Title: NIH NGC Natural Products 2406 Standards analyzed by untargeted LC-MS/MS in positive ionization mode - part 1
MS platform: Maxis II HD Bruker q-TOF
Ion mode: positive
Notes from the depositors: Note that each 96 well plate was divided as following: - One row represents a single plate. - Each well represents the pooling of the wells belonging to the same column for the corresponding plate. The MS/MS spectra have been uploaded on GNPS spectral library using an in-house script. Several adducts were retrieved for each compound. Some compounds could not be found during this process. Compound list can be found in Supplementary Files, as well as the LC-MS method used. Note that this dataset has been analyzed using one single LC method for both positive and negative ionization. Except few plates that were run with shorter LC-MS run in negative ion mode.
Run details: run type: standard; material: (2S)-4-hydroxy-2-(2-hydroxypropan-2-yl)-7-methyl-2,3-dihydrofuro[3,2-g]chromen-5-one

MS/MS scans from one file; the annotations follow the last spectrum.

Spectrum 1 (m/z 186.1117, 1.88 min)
84.0796 ... 7% "C5H10N+"
86.0944 ... 9%
112.0427 ... 4%
112.0769 ... 30% "C6H10NO+ (loss of C3H6O2)"
112.1118 ... 4%
140.1073 ... 65% "C8H14NO+ (loss of CH2O2)"
167.9413 ... 3%
168.1022 ... 100% "C9H14NO2+ (loss of H2O)"
186.1090 ... 3%
Spectrum 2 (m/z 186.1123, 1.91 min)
72.0441 ... 4% "C3H6NO+"
86.0960 ... 5% "C5H12N+"
100.0402 ... 3%
101.0228 ... 3%
112.0738 ... 27% "C6H10NO+ (loss of C3H6O2)"
113.0784 ... 3%
140.0579 ... 3%
140.1071 ... 85% "C8H14NO+ (loss of CH2O2)"
141.1043 ... 3%
168.1020 ... 100% "C9H14NO2+ (loss of H2O)"
169.8904 ... 4%
Spectrum 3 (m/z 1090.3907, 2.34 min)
121.0597 ... 2%
123.0436 ... 2%
151.0385 ... 26% "C8H7O3+"
152.0435 ... 2%
163.0398 ... 6% "C9H7O3+"
165.0541 ... 100% "C9H9O3+"
166.0560 ... 9%
193.0498 ... 8% "C10H9O4+"
207.0642 ... 4% "C11H11O4+"
225.0773 ... 11% "C11H13O5+"
295.0820 ... 6% "C14H15O7+"
351.1043 ... 2%
369.1178 ... 17% "C17H21O9+"
507.1834 ... 2%
Spectrum 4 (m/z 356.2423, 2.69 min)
86.0980 ... 43% "C5H12N+"
112.0725 ... 16%
123.0800 ... 13% "C8H11O+"
138.0878 ... 17%
138.1263 ... 14% "C9H16N+"
140.1068 ... 12% "C8H14NO+"
152.1031 ... 29%
170.1199 ... 12%
254.2135 ... 12% "C15H28NO2+"
310.2383 ... 13% "C18H32NO3+ (loss of CH2O2)"
320.2218 ... 100% "C19H30NO3+ (loss of 2 H2O)"
321.2216 ... 29%
338.2321 ... 53% "C19H32NO4+ (loss of H2O)"
356.2471 ... 19% "C19H34NO5+ precursor"
Spectrum 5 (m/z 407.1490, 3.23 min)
77.0385 ... 2%
83.0493 ... 4% "C5H7O+"
91.0542 ... 2%
103.0543 ... 58% "C8H7+"
104.0557 ... 2%
105.0460 ... 5%
111.0431 ... 6% "C6H7O2+"
112.0483 ... 3%
131.0490 ... 100% "C9H7O+"
132.0515 ... 14%
143.0862 ... 5% "C11H11+"
171.0759 ... 3%
182.0775 ... 3%
260.1043 ... 3%
Spectrum 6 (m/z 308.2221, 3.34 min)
81.0340 ... 15% "C5H5O+"
81.0679 ... 14%
86.0962 ... 26% "C5H12N+"
95.0831 ... 9%
112.0750 ... 11% "C6H10NO+"
117.0644 ... 10%
121.0667 ... 8% "C8H9O+"
123.0817 ... 8% "C8H11O+"
152.9460 ... 11%
170.9601 ... 10%
262.2155 ... 17% "C17H28NO+ (loss of CH2O2)"
290.2127 ... 100% "C18H28NO2+ (loss of H2O)"
291.2098 ... 12%
308.2216 ... 34% "C18H30NO3+ precursor"
Spectrum 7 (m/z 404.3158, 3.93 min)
84.0825 ... 6% "C5H10N+"
86.0952 ... 16% "C5H12N+"
95.0877 ... 5%
97.0656 ... 8% "C6H9O+"
105.0438 ... 7%
105.0691 ... 6% "C8H9+"
107.0474 ... 15% "C7H7O+"
112.0765 ... 21% "C6H10NO+"
119.0849 ... 7% "C9H11+"
133.0997 ... 11% "C10H13+"
301.2163 ... 19% "C20H29O2+"
386.3049 ... 100% "C25H40NO2+ (loss of H2O)"
387.3087 ... 20%
404.3145 ... 6% "C25H42NO3+ precursor"
Spectrum 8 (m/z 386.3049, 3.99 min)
81.0682 ... 17% "C6H9+"
84.0806 ... 7% "C5H10N+"
86.0943 ... 32%
95.0860 ... 9% "C7H11+"
107.0479 ... 6% "C7H7O+"
112.0747 ... 7% "C6H10NO+"
123.0416 ... 12%
147.1156 ... 6% "C11H15+"
159.1193 ... 5%
164.1048 ... 9%
166.1221 ... 34% "C10H16NO+"
195.1187 ... 7% "C15H15+"
273.2207 ... 17% "C19H29O+"
386.3018 ... 100% "C25H40NO2+ precursor"
Spectrum 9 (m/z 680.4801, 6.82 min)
307.1121 ... 7%
327.0814 ... 12%
383.1433 ... 39% "C22H24O4P+"
439.2038 ... 45% "C26H32O4P+"
440.2033 ... 8% "C25H31NO4P+"
495.2693 ... 91% "C30H40O4P+"
496.2684 ... 23%
551.3307 ... 40% "C34H48O4P+"
552.3346 ... 14%
607.3939 ... 59% "C38H56O4P+ (loss of C4H11N)"
608.3975 ... 20%
663.4563 ... 100% "C42H64O4P+ (loss of NH3)"
664.4568 ... 40%
665.4716 ... 5%

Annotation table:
1 (186.1117): Ion C9H16NO3+, likely [M+H]+ of C9H15NO3; structure open.
Ranked candidates for C9H15NO3 [M+H]+: 4-oxo-4-piperidin-1-ylbutanoic acid, O=C(O)CCC(=O)N1CCCCC1: 0.35 | not listed: 0.65
2 (186.1123): Ion C9H16NO3+, likely [M+H]+ of C9H15NO3; structure open. Confidence 0.99.
Ranked candidates for C9H15NO3 [M+H]+: 4-oxo-4-piperidin-1-ylbutanoic acid, O=C(O)CCC(=O)N1CCCCC1: 0.35 | not listed: 0.65
3 (1090.3907): Ion C48H68NO27+, likely [M+NH4]+ of C48H64O27; structure open. Class: Saccharolipids. Confidence 0.91.
Ranked candidates for C48H64O27 [M+NH4]+: Oleonuezhenide, CC=C1C(OC2OC(CO)C(O)C(O)C2O)OC=C(C(=O)OC)C1CC(=O)OCC1OC(OCCc2ccc(O)cc2)C(OC(=O)CC2C(C(=O)OC)=COC(OC3OC(CO)C(O)C(O)C3O)C2=CC)C(O)C1O: 0.14 | CC=C1C(OC2OC(CO)C(O)C(O)C2O)OC=C(C(=O)OC)C1CC(=O)OCC1OC(OCCc2ccc(O)cc2)C(O)C(O)C1OC(=O)CC1C(C(=O)OC)=COC(OC2OC(CO)C(O)C(O)C2O)C1=CC: 0.10 | CC=C1C(OC2OC(CO)C(O)C(O)C2O)OC=C(C(=O)OC)C1CC(=O)Oc1ccc(CCOC2OC(CCC(=O)OC3C(C(=O)OC)=COC(OC4OC(CO)C(O)C(O)C4O)C3=CC)C(O)C(O)C2O)cc1: 0.06 | CC=C1C(OC2OC(CO)C(O)C(O)C2O)OC=C(C(=O)OC)C1CC(=O)OCCc1ccc(OC2OC(COC(=O)CC3C(C(=O)OC)=COC(OC4OC(CO)C(O)C(O)C4O)C3=CC)C(O)C(O)C2O)cc1: 0.04 | CC=C1C(OC2OC(CO)C(O)C(O)C2O)OC=C(C(=O)OC)C1CC(=O)OC1C(O)C(CO)OC(OC2OC=C(C(=O)OC)C(CC(=O)OCC3OC(OCCc4ccc(O)cc4)C(O)C(O)C3O)C2=CC)C1O: 0.03 | not listed: 0.63
4 (356.2423): Composition C19H34NO5+; not identified further. Confidence 0.97.
5 (407.1490): Composition C24H23O6+; not identified further. Class: Cinnamic acids and derivatives.
Ranked candidates: O=C(C=Cc1ccccc1)OC1COC2C(OC(=O)C=Cc3ccccc3)COC12 as [M+H]+: 0.10 | bis[(E)-3-phenylprop-2-enoyl] hexanedioate, O=C(C=Cc1ccccc1)OC(=O)CCCCC(=O)OC(=O)C=Cc1ccccc1 as [M+H]+: 0.09 | COC1OCC(OC(=O)C=Cc2ccccc2)C(O)C1OC(=O)C=Cc1ccccc1 as [M+H-H2O]+: 0.04 | not listed: 0.77
6 (308.2221): Composition C18H30NO3+; not identified further.
Ranked candidates for C18H29NO3 [M+H]+: O=C(O)CC1(CN2CC3(CCCCC3)CC2=O)CCCCC1: 0.15 | not listed: 0.85
7 (404.3158): Composition C25H42NO3+; not identified further. Confidence 0.95.
8 (386.3049): Composition C25H40NO2+; not identified further. Another ion of the same compound would help confirm this. Confidence 0.90.
9 (680.4801): Composition C42H67NO4P+; not identified further. Class: Organic phosphoric acids and derivatives. Confidence 0.94.
